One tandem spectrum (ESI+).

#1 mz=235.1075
120.0815(100) <C8H10N+>
235.1081(64) <C12H15N2O3+ precursor>
207.1161(29)
91.0533(11) <C7H7+>
144.0761(6)
162.0907(6) <C10H12NO+ loss of C2H3NO2>
208.1180(6)
105.0713(6) <C8H9+>
189.1026(5) <C11H13N2O+ loss of CH2O2>
116.0673(5)
87.0492(4)
115.0525(4) <C9H7+>
85.0862(4)
93.0662(4)
84.0437(4)
132.0858(4)
190.0799(3)
167.0599(3)
-> Ion C12H15N2O3+, likely [M+H]+ of C12H14N2O3; structure open. Likely class: Carboxylic acids and derivatives. Retention time: 1.1 min.
Candidates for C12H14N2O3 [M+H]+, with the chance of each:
- CYCLO(-PHE-SER), O=C1NC(Cc2ccccc2)C(=O)NC1CO 0.34
- NC1C(=O)NC(Cc2ccccc2)COC1=O (in silico) 0.03
- something else 0.63

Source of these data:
Organism listed for the study: Escherichia coli
Mass spectrometer: maXis 4G
Run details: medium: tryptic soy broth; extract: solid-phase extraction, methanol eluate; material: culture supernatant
Data set: AMG Bloom Attack
Repository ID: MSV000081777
